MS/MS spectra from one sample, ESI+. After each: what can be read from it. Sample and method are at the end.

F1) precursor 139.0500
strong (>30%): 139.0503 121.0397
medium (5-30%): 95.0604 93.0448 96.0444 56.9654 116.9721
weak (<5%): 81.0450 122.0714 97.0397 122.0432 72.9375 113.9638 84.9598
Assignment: Ion formula C6H7N2O2+; adduct and structure open. May be an in-source fragment. Confidence 1.00. Observed at 0.3 min.
Peaks:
81.0450 = C4H5N2+
93.0448 = C5H5N2+
95.0604 = C5H7N2+
96.0444 = C5H6NO+
121.0397 = C6H5N2O+
139.0503 = precursor

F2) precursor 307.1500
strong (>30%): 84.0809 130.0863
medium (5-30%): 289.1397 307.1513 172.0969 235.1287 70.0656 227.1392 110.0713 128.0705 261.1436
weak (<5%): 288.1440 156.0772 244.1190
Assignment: Likely formula C12H22N2O7 ([M+H]+, ion C12H23N2O7+). Class: Carboxylic acids and derivatives. Confidence 0.98. Observed at 0.3 min.
Peaks:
70.0656 = C4H8N+
84.0809 = C5H10N+
128.0705 = C6H10NO2+
130.0863 = C6H12NO2+
172.0969 = C8H14NO3+
227.1392 = C11H19N2O3+
235.1287 = C9H19N2O5+
244.1190 = C11H18NO5+
261.1436 = C11H21N2O5+
289.1397 = C12H21N2O6+
307.1513 = precursor

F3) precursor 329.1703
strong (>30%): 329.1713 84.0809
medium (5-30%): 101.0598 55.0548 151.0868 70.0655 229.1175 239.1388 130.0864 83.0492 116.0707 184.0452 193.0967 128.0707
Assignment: Ion C15H25N2O6+; neutral C15H24N2O6, RDBE 5; structure open. Observed at 0.4 min.
Peaks:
55.0548 = C4H7+
70.0655 = C4H8N+
83.0492 = C5H7O+
84.0809 = C5H10N+
101.0598 = C5H9O2+
116.0707 = C5H10NO2+
128.0707 = C6H10NO2+
130.0864 = C6H12NO2+
151.0868 = C8H11N2O+
193.0967 = C10H13N2O2+
229.1175 = C10H17N2O4+
239.1388 = C12H19N2O3+
329.1713 = precursor

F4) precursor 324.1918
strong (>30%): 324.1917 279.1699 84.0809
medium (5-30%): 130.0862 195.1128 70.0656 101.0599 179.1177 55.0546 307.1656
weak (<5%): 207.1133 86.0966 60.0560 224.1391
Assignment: Best formula C16H25N3O4 as [M+H]+; not identified further. Observed at 0.4 min.
Peaks:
55.0546 = C4H7+
70.0656 = C4H8N+
84.0809 = C5H10N+
86.0966 = C5H12N+
101.0599 = C5H9O2+
130.0862 = C6H12NO2+
179.1177 = C10H15N2O+
195.1128 = C10H15N2O2+
207.1133 = C11H15N2O2+
224.1391 = C11H18N3O2+
279.1699 = C15H23N2O3+
307.1656 = C16H23N2O4+
324.1917 = precursor

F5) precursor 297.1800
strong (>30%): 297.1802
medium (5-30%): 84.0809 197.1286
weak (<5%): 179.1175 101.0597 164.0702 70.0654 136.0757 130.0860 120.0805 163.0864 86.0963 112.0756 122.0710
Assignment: Formula C15H24N2O4 ([M+H]+), rings plus double bonds: 5. No structure assigned. Observed at 0.5 min.
Peaks:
70.0654 = C4H8N+
84.0809 = C5H10N+
86.0963 = C5H12N+
101.0597 = C5H9O2+
112.0756 = C6H10NO+
120.0805 = C8H10N+
130.0860 = C6H12NO2+
136.0757 = C8H10NO+
163.0864 = C9H11N2O+
164.0702 = C9H10NO2+
179.1175 = C10H15N2O+
197.1286 = C10H17N2O2+
297.1802 = precursor

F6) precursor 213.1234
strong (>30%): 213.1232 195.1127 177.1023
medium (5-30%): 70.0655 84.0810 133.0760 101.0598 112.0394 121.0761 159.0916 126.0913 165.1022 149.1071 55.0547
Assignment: Ion formula C10H17N2O3+; adduct and structure open. Confidence 0.97. Observed at 0.5 min.
Peaks:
55.0547 = C4H7+
70.0655 = C4H8N+
84.0810 = C5H10N+
101.0598 = C5H9O2+
112.0394 = C5H6NO2+
121.0761 = C7H9N2+
126.0913 = C7H12NO+
133.0760 = C8H9N2+
149.1071 = C9H13N2+
159.0916 = C10H11N2+
165.1022 = C9H13N2O+
177.1023 = C10H13N2O+
195.1127 = C10H15N2O2+
213.1232 = precursor

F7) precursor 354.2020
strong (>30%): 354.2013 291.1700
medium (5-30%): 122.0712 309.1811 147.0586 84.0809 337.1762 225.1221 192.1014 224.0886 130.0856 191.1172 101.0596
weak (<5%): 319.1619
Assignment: Formula only (level 4): C17H27N3O5, [M+H]+. Observed at 0.6 min.
Peaks:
84.0809 = C5H10N+
101.0596 = C5H9O2+
122.0712 = C6H8N3+
130.0856 = C6H12NO2+
191.1172 = C11H15N2O+
192.1014 = C11H14NO2+
291.1700 = C16H23N2O3+
309.1811 = C16H25N2O4+
337.1762 = C17H25N2O5+
354.2013 = precursor

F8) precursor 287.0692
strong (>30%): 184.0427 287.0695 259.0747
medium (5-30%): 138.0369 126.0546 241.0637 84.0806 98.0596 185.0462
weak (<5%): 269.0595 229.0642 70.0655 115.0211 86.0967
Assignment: Ion formula C11H15N2O5S+; adduct and structure open. Confidence 0.99. Observed at 0.6 min.
Peaks:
70.0655 = C4H8N+
84.0806 = C5H10N+
98.0596 = C5H8NO+
126.0546 = C6H8NO2+
138.0369 = C7H8NS+
184.0427 = C8H10NO2S+
229.0642 = C9H13N2O3S+
241.0637 = C10H13N2O3S+
259.0747 = C10H15N2O4S+
269.0595 = C11H13N2O4S+
287.0695 = precursor

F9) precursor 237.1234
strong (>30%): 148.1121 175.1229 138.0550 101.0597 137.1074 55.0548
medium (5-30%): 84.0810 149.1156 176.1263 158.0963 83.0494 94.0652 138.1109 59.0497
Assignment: Ion formula C12H17N2O3+; adduct and structure open. Confidence 0.98. Observed at 0.7 min.
Peaks:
55.0548 = C4H7+
59.0497 = C3H7O+
83.0494 = C5H7O+
84.0810 = C5H10N+
94.0652 = C6H8N+
101.0597 = C5H9O2+
137.1074 = C8H13N2+
138.0550 = C7H8NO2+
148.1121 = C10H14N+
158.0963 = C11H12N+
175.1229 = C11H15N2+

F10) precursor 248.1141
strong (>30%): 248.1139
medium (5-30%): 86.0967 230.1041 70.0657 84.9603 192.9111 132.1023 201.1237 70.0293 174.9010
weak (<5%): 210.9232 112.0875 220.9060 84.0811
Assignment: Best formula C11H13N5O2 as [M+H]+; not identified further. Observed at 0.7 min.
Peaks:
70.0293 = C3H4NO+
70.0657 = C4H8N+
84.0811 = C5H10N+
112.0875 = C5H10N3+
230.1041 = C11H12N5O+
248.1139 = precursor

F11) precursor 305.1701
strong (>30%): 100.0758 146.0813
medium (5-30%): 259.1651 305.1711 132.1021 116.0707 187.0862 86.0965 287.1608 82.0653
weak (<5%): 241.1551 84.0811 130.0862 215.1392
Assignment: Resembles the [M+H]+ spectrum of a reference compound (CC(NC(C(=O)O)C(C)O)C(=O)O, m/z 192.0866); the precursor differs by +C6H11NO. (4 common, 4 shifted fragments) Formula C13H24N2O6, [M+H]+. The formula is firmer than the structure. Observed at 0.9 min.
Peaks:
82.0653 = C5H8N+
84.0811 = C5H10N+
100.0758 = C5H10NO+
146.0813 = C6H12NO3+
215.1392 = C10H19N2O3+
241.1551 = C12H21N2O3+
259.1651 = C12H23N2O4+
287.1608 = C13H23N2O5+
305.1711 = precursor

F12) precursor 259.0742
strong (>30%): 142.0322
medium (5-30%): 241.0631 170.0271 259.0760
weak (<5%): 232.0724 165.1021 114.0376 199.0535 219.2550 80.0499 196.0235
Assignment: Likely formula C10H14N2O4S ([M+H]+, ion C10H15N2O4S+). Class: Carboxylic acids and derivatives. Confidence 0.98. Observed at 1.2 min.
Peaks:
142.0322 = C6H8NOS+
165.1021 = C9H13N2O+
170.0271 = C7H8NO2S+
241.0631 = C10H13N2O3S+
259.0760 = precursor

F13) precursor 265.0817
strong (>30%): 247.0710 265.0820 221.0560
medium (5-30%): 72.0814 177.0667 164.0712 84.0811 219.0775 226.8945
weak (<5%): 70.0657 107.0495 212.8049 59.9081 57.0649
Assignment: Ion formula probably C12H13N2O5+. Confidence 0.64. Observed at 2.0 min.
Peaks:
70.0657 = C4H8N+
107.0495 = C7H7O+
164.0712 = C9H10NO2+
177.0667 = C9H9N2O2+
219.0775 = C11H11N2O3+
221.0560 = C10H9N2O4+
247.0710 = C12H11N2O4+
265.0820 = precursor

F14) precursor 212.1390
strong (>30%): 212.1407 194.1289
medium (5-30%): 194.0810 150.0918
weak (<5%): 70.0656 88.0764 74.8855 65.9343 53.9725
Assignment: Ion formula probably C10H18N3O2+. Confidence 0.83. Observed at 2.1 min.
Peaks:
70.0656 = C4H8N+
88.0764 = C4H10NO+
150.0918 = C9H12NO+
194.1289 = C10H16N3O+
212.1407 = precursor

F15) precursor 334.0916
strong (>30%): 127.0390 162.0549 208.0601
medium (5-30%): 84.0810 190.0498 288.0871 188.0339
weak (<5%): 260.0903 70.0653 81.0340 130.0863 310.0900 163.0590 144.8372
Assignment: Best formula C16H15NO7 as [M+H]+; not identified further. Observed at 2.4 min.
Peaks:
84.0810 = C5H10N+
127.0390 = C6H7O3+
162.0549 = C9H8NO2+
188.0339 = C10H6NO3+
190.0498 = C10H8NO3+
208.0601 = C10H10NO4+
288.0871 = C15H14NO5+

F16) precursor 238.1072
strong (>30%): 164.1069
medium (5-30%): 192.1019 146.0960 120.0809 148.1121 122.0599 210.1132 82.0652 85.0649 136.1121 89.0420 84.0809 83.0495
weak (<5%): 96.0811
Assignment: Likely formula C12H15NO4 ([M+H]+, ion C12H16NO4+). Confidence 0.77. Observed at 2.4 min.
Peaks:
82.0652 = C5H8N+
83.0495 = C5H7O+
84.0809 = C5H10N+
85.0649 = C5H9O+
96.0811 = C6H10N+
120.0809 = C8H10N+
122.0599 = C7H8NO+
136.1121 = C9H14N+
146.0960 = C10H12N+
148.1121 = C10H14N+
164.1069 = C10H14NO+
192.1019 = C11H14NO2+
210.1132 = C11H16NO3+

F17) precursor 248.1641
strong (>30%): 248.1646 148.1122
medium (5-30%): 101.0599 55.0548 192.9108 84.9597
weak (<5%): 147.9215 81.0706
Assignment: Ion formula C15H22NO2+; adduct and structure open. Confidence 0.95. Observed at 2.4 min.
Peaks:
55.0548 = C4H7+
81.0706 = C6H9+
101.0599 = C5H9O2+
148.1122 = C10H14N+
248.1646 = precursor

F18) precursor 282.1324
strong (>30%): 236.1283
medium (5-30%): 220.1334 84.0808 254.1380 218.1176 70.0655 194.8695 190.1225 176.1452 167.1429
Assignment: Ion formula probably C14H20NO5+. Confidence 0.60. Observed at 2.5 min.
Peaks:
70.0655 = C4H8N+
84.0808 = C5H10N+
167.1429 = C11H19O+
190.1225 = C12H16NO+
218.1176 = C13H16NO2+
220.1334 = C13H18NO2+
236.1283 = C13H18NO3+
254.1380 = C13H20NO4+

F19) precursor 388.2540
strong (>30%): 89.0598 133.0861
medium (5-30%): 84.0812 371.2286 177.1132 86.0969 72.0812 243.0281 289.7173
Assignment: Ion formula C16H38NO9+; adduct and structure open. Class: Organooxygen compounds. Confidence 0.99. Observed at 2.5 min.
Peaks:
89.0598 = C4H9O2+
133.0861 = C6H13O3+
177.1132 = C8H17O4+
371.2286 = C16H35O9+

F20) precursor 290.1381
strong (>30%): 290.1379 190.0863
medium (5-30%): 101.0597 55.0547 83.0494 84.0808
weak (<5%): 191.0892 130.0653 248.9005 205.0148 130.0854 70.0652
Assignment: Ion formula C16H20NO4+; adduct and structure open. Confidence 0.99. Observed at 2.5 min.
Peaks:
55.0547 = C4H7+
83.0494 = C5H7O+
84.0808 = C5H10N+
101.0597 = C5H9O2+
130.0653 = C9H8N+
190.0863 = C11H12NO2+
290.1379 = precursor

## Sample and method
Organism: Rattus norvegicus
Mass spectrometer: Q Exactive
Preparation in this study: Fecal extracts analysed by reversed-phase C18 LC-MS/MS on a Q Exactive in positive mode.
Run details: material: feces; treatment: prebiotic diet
Study: ONR Primary - Rat - fecal
